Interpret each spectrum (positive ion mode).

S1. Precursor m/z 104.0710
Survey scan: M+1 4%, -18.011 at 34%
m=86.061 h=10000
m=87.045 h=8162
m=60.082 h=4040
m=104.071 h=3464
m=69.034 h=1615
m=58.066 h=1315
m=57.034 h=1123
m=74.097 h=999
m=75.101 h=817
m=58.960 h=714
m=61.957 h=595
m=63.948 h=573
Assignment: Ion C4H10NO2+, likely [M+H]+ of C4H9NO2; structure open. Observed at 894 s. Collision energy 35.
Chance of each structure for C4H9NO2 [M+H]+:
- gamma-Aminobutyric acid, NCCCC(=O)O: 0.35
- none of these: 0.65
Peaks:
- 104.071 precursor
- 87.045 C4H7O2+ (NH3 lost)
- 86.061 C4H8NO+ (H2O lost)
- 69.034 C4H5O+ (H2O + NH3 lost)
- 60.082 C3H10N+ (CO2 lost)
- 58.066 C3H8N+ (CH2O2 lost)
- 57.034 C3H5O+ (CH5NO lost)

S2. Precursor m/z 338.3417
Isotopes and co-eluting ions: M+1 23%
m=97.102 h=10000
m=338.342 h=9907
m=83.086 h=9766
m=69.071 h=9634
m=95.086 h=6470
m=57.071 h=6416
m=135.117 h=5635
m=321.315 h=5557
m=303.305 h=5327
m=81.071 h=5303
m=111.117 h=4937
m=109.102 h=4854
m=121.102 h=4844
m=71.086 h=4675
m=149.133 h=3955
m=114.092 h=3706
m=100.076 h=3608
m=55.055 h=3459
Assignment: The ion is C22H44NO+. Class: Fatty Acyls. Observed at 893 s. Collision energy 35.
Peaks:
- 338.342 precursor
- 321.315 C22H41O+ (NH3 lost)
- 303.305 C22H39+ (H2O + NH3 lost)
- 149.133 C11H17+
- 135.117 C10H15+
- 121.102 C9H13+
- 114.092 C6H12NO+
- 111.117 C8H15+
- 109.102 C8H13+
- 100.076 C5H10NO+
- 97.102 C7H13+
- 95.086 C7H11+
- 83.086 C6H11+
- 81.071 C6H9+
- 71.086 C5H11+
- 69.071 C5H9+
- 57.071 C4H9+
- 55.055 C4H7+

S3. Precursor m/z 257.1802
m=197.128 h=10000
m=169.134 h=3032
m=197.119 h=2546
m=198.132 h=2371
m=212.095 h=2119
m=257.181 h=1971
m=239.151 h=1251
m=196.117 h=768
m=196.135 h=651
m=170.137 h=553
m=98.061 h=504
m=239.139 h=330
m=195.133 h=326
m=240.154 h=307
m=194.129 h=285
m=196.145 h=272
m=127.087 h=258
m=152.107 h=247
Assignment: No annotation. Observed at 895 s. Collision energy 35.

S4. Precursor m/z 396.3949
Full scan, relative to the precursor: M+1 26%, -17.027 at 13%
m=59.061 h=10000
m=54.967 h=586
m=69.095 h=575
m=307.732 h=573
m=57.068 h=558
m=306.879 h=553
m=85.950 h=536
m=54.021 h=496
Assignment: The ion is C24H50N3O+. This ion alone may not settle the call. Observed at 893 s. Collision energy 35.
Peaks:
- 59.061 C2H7N2+

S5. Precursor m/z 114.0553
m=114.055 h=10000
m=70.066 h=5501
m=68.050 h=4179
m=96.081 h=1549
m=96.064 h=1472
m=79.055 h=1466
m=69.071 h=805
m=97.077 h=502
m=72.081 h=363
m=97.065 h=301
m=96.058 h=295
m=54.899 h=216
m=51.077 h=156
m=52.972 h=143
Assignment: Ion C5H8NO2+, likely [M+H]+ of C5H7NO2; structure open. Class: Carboxylic acids and derivatives. Observed at 893 s. Collision energy 35.
Chance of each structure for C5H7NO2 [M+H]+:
- 3,4-Dihydro-2H-pyrrole-5-carboxylic acid, O=C(O)C1=NCCC1: 0.43
- none of these: 0.57
Peaks:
- 114.055 precursor
- 70.066 C4H8N+ (CO2 lost)
- 68.050 C4H6N+ (CH2O2 lost)

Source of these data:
Organism: Bacteroides fragilis
Mass spectrometer: Thermo Q-Exactive HF
Strain: ATCC 25285
Method: HILIC-HRMS
Material: microbial cells
Treatment: 13C-labelled inulin tracer
Time: 24 h
Data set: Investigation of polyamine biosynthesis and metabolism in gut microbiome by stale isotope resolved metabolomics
